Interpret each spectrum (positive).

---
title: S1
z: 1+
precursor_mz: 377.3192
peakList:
- [377.3188, 100, "C28H41+ precursor"]
- [293.2221, 12]
- [253.1952, 17, "C19H25+"]
- [252.1868, 9, "C19H24+•"]
- [251.1791, 10, "C19H23+"]
- [225.1620, 10, "C17H21+"]
- [159.1183, 10]
- [157.0997, 24, "C12H13+"]
- [125.1318, 12, "C9H17+"]
- [81.0692, 9, "C6H9+"]
Annotation: Composition C28H41+; not identified further. (p = 0.99). Eluted at 9.2 min.

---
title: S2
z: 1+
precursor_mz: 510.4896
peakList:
- [508.5818, 21]
- [493.4823, 14]
- [492.4736, 48, "C32H62NO2+ loss of H2O"]
- [282.2756, 7]
- [265.2732, 11]
- [264.2681, 100, "C18H34N+"]
- [250.2479, 10]
- [238.2509, 7, "C16H32N+"]
- [227.2013, 8]
- [133.0852, 9]
Annotation: ceramide; Cer 18:1;O2/14:0; C32H63NO3; [M+H]+. Eluted at 9.3 min.

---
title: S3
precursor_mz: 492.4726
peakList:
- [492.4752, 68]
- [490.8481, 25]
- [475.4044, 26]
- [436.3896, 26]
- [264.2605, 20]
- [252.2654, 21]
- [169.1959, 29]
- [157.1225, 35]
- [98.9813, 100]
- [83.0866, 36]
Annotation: Unknown. Eluted at 9.3 min.

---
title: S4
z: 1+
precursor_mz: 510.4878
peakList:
- [493.4777, 16]
- [492.4780, 63]
- [474.4687, 6]
- [282.2799, 16]
- [265.2716, 18]
- [264.2689, 100]
- [254.2453, 7, "C16H32NO+"]
- [252.2657, 9]
- [237.2398, 7]
- [236.2344, 30]
Annotation: Level 3: Cer 18:1;O2/14:0 | C32H63NO3 | [M+H]+. Eluted at 9.3 min.

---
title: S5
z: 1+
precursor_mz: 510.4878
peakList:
- [493.4817, 30]
- [492.4781, 100]
- [474.4676, 12]
- [282.2775, 14, "C18H36NO+"]
- [265.2706, 21]
- [264.2676, 100, "C18H34N+"]
- [254.2466, 6, "C16H32NO+"]
- [252.2681, 11, "C17H34N+"]
- [237.2397, 6]
- [236.2367, 38, "C16H30N+"]
Annotation: Level 3: Cer 32:1;O2 | C32H63NO3 | [M+H]+. Eluted at 9.3 min.

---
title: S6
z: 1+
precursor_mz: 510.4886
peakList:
- [494.4884, 7]
- [493.4818, 39]
- [492.4773, 95, "C32H62NO2+ loss of H2O"]
- [474.4664, 13, "C32H60NO+ loss of 2 H2O"]
- [282.2776, 14, "C18H36NO+"]
- [265.2710, 16]
- [264.2674, 100, "C18H34N+"]
- [252.2684, 12, "C17H34N+"]
- [237.2405, 7]
- [236.2373, 37, "C16H30N+"]
Annotation: Lipid: Cer 32:1;O2 (C32H63NO3, [M+H]+). Eluted at 9.3 min.

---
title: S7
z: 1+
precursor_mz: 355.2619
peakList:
- [355.2623, 100, "C24H35O2+ precursor"]
- [173.1317, 13, "C13H17+"]
- [163.1155, 13]
- [161.1320, 12, "C12H17+"]
- [159.1170, 41, "C12H15+"]
- [147.1111, 13]
- [145.0999, 25, "C11H13+"]
- [133.0992, 14]
- [131.0859, 15, "C10H11+"]
- [81.0692, 17, "C6H9+"]
Annotation: Composition C24H35O2+; not identified further. (p = 0.98). Eluted at 9.4 min.

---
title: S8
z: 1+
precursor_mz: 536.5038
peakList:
- [519.4976, 20]
- [518.4915, 55, "C34H64NO2+ loss of H2O"]
- [500.4795, 7, "C34H62NO+ loss of 2 H2O"]
- [283.2853, 5]
- [282.2801, 15]
- [280.2629, 14, "C18H34NO+"]
- [264.2667, 8, "C18H34N+"]
- [263.2538, 22]
- [262.2515, 100, "C18H32N+"]
- [250.2533, 10]
Annotation: Composition C34H66NO3+; not identified further. (p = 1.00). Eluted at 9.4 min.

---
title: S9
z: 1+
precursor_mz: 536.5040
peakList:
- [520.4904, 17]
- [519.4990, 35]
- [518.4918, 80, "C34H64NO2+ loss of H2O"]
- [299.2990, 13]
- [282.2774, 18, "C18H36NO+"]
- [280.2626, 24, "C18H34NO+"]
- [264.2717, 12]
- [263.2570, 28]
- [262.2527, 100, "C18H32N+"]
- [236.2414, 9]
Annotation: Ion C34H66NO3+, likely [M+H]+ of C34H65NO3; structure open. (p = 0.94). Eluted at 9.4 min.

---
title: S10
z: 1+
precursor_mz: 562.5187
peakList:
- [560.3773, 26]
- [559.3829, 27]
- [545.5165, 30, "C36H67NO2+•"]
- [544.5062, 85, "C36H66NO2+ loss of H2O"]
- [515.3141, 16]
- [310.3099, 42, "C20H40NO+"]
- [282.2773, 61, "C18H36NO+"]
- [265.2748, 29]
- [264.2670, 100, "C18H34N+"]
- [262.2590, 19]
Annotation: Cer 18:1;O2/18:2, C36H67NO3, [M+H]+; ceramide by its class-specific fragments. Eluted at 9.5 min.

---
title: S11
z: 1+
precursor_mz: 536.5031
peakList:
- [519.4972, 28]
- [518.4949, 72]
- [500.4839, 11]
- [282.2787, 25, "C18H36NO+"]
- [281.2950, 7]
- [280.2610, 24, "C18H34NO+"]
- [264.2688, 15]
- [263.2564, 20]
- [262.2514, 100, "C18H32N+"]
- [250.2520, 15, "C17H32N+"]
Annotation: Ion C34H66NO3+, likely [M+H]+ of C34H65NO3; structure open. Class: Sphingolipids. (p = 0.96). Eluted at 9.5 min.

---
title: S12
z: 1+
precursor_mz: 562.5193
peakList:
- [560.3771, 15]
- [559.3853, 24]
- [545.5212, 15]
- [544.5056, 67, "C36H66NO2+ loss of H2O"]
- [526.4917, 13]
- [310.3063, 38]
- [282.2775, 45, "C18H36NO+"]
- [265.2683, 28]
- [264.2682, 100, "C18H34N+"]
- [252.2664, 19, "C17H34N+"]
Annotation: Lipid: Cer 18:1;O2/18:2 (C36H67NO3, [M+H]+). Eluted at 9.5 min.

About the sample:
Sample origin: Homo sapiens
MS platform: maXis
Study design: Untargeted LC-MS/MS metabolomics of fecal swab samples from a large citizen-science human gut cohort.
Clinical group: unhealthy (not otherwise specified)
Extract: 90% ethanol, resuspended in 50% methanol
Material: feces
Dataset: AmericanGut3K dataset
Keywords: Fecal
Repository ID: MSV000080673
